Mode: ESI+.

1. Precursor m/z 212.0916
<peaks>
197.0824: 17.9
187.0975: 63.1
174.0897: 56.2
173.0823: 100.0 = C9H9N4+ (H2NNa lost)
172.0868: 15.9 = C8H11N3Na+ (CN2 lost)
160.0871: 13.7 = C9H10N3+ (HN2Na lost)
148.0870: 13.4 = C8H10N3+ (CHN2Na lost)
146.0713: 56.9 = C8H8N3+ (CH3N2Na lost)
134.0712: 24.6
132.0556: 36.1 = C7H6N3+ (C2H5N2Na lost)
122.0716: 31.9 = C6H8N3+ (C3H3N2Na lost)
120.0559: 12.0 = C6H6N3+ (C3H5N2Na lost)
119.0608: 13.0 = C7H7N2+ (C2H4N3Na lost)
91.0295: 11.8 = C5H3N2+
</peaks>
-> The ion is C9H11N5Na+. Another ion of the same compound would help confirm this. Estimated probability 0.97. Retention time: 1.1 min.

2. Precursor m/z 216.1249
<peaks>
216.1252: 100.0 = precursor
189.1130: 14.0 = C8H14N4Na+ (HCN lost)
176.1063: 26.9
175.0980: 51.6 = C9H11N4+ (H4NNa lost)
173.0827: 10.9
148.0870: 16.6 = C8H10N3+ (CH5N2Na lost)
136.0870: 11.6 = C7H10N3+ (C2H5N2Na lost)
134.0714: 47.9
122.0719: 10.3 = C6H8N3+ (C3H7N2Na lost)
109.0765: 7.3 = C6H9N2+
107.0607: 14.7 = C6H7N2+
97.0763: 11.9 = C5H9N2+
95.0610: 8.5 = C5H7N2+
93.0454: 8.6 = C5H5N2+
</peaks>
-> The ion is C9H15N5Na+. Another ion of the same compound would help confirm this. Estimated probability 0.94. Retention time: 11.6 min.

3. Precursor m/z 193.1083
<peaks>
193.1085: 14.2 = precursor
179.0929: 13.0 = C8H11N4O+ (CH2 lost)
176.1185: 5.6
161.0823: 100.0 = C8H9N4+ (CH4O lost)
151.0978: 5.0 = C7H11N4+ (C2H2O lost)
150.1026: 6.9 = C8H12N3+ (HNCO lost)
134.0713: 5.0
121.0636: 4.4
120.0559: 10.1 = C6H6N3+ (C3H7NO lost)
111.0920: 6.4 = C6H11N2+ (C3H2N2O lost)
110.0718: 5.1 = C5H8N3+ (C4H5NO lost)
109.0764: 4.9 = C6H9N2+ (C3H4N2O lost)
95.0609: 4.5 = C5H7N2+ (C4H6N2O lost)
93.0451: 4.2 = C5H5N2+
</peaks>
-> The ion is C9H13N4O+. Estimated probability 0.99. Retention time: 1.0 min.

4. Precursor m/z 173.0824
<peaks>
173.0821: 22.6 = precursor
159.0665: 5.3 = C8H7N4+ (CH2 lost)
148.9771: 8.3
147.0781: 18.9
134.0712: 6.2
133.0636: 74.3
132.0555: 10.7 = C7H6N3+ (C2H3N lost)
111.0622: 4.2
111.0556: 23.2
108.8661: 4.4
106.0528: 11.9
92.0374: 100.0
</peaks>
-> Formula only (level 4): C9H8N4, [M+H]+. Retention time: 5.5 min.

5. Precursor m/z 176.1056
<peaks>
176.1058: 77.4 = precursor
161.0822: 13.4
135.0793: 100.0 = C7H12NaO+ (C2H3N lost)
134.0714: 59.5
120.0559: 9.6
108.0686: 18.5
96.0687: 4.4
95.0609: 29.3
94.0531: 19.7
93.0452: 8.3
86.0242: 5.4
83.0611: 5.3
82.0532: 64.5
</peaks>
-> The ion is C9H15NNaO+. Another ion of the same compound would help confirm this. Estimated probability 0.96. Retention time: 3.9 min.

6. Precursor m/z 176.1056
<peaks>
176.1057: 66.2 = precursor
161.0821: 11.8
153.0897: 4.3
135.0792: 100.0 = C7H12NaO+ (C2H3N lost)
134.0714: 56.0
120.0558: 9.1
108.0686: 15.4
95.0609: 26.1
94.0530: 18.9
93.0452: 7.9
86.0241: 4.1
82.0531: 50.9
</peaks>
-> The ion is C9H15NNaO+. Another ion of the same compound would help confirm this. Estimated probability 0.92. Retention time: 5.0 min.

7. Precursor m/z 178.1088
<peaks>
178.1089: 94.0 = precursor
161.0820: 41.2 = C8H9N4+ (NH3 lost)
151.0973: 12.4 = C7H11N4+ (HCN lost)
138.0900: 9.9
137.0822: 100.0 = C6H9N4+ (C2H3N lost)
136.0871: 82.8 = C7H10N3+ (CH2N2 lost)
135.0667: 13.3 = C6H7N4+ (C2H5N lost)
120.0561: 13.7 = C6H6N3+ (C2H6N2 lost)
112.0875: 11.9 = C5H10N3+ (C3H2N2 lost)
110.0717: 57.7 = C5H8N3+ (C3H4N2 lost)
109.0762: 16.9 = C6H9N2+ (C2H3N3 lost)
96.0561: 28.3 = C4H6N3+ (C4H6N2 lost)
95.0609: 34.2 = C5H7N2+ (C3H5N3 lost)
84.0560: 8.6 = C3H6N3+ (C5H6N2 lost)
</peaks>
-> The ion is C8H12N5+. Estimated probability 1.00. Retention time: 10.8 min.

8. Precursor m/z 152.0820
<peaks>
152.0820: 100.0 = precursor
137.0585: 95.8
135.0794: 25.7
135.0555: 35.8 = C7H7N2O+ (NH3 lost)
134.0715: 36.3
125.0712: 83.8 = C6H9N2O+ (HCN lost)
120.0560: 45.7 = C6H6N3+ (CH4O lost)
111.0796: 45.9
111.0557: 77.7 = C5H7N2O+ (C2H3N lost)
110.0717: 77.2 = C5H8N3+ (C2H2O lost)
95.0609: 23.2 = C5H7N2+ (C2H3NO lost)
93.0452: 24.8 = C5H5N2+ (C2H5NO lost)
83.0610: 26.5 = C4H7N2+ (C3H3NO lost)
81.0454: 21.1 = C4H5N2+ (C3H5NO lost)
</peaks>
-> The ion is C7H10N3O+. Estimated probability 0.91. Retention time: 0.8 min.

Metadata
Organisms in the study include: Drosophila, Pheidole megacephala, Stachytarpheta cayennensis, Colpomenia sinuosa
Acquired on: Q Exactive
Preparation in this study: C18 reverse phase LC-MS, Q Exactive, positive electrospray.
Sample: method: C18 reverse phase, positive mode, Q Exactive
Data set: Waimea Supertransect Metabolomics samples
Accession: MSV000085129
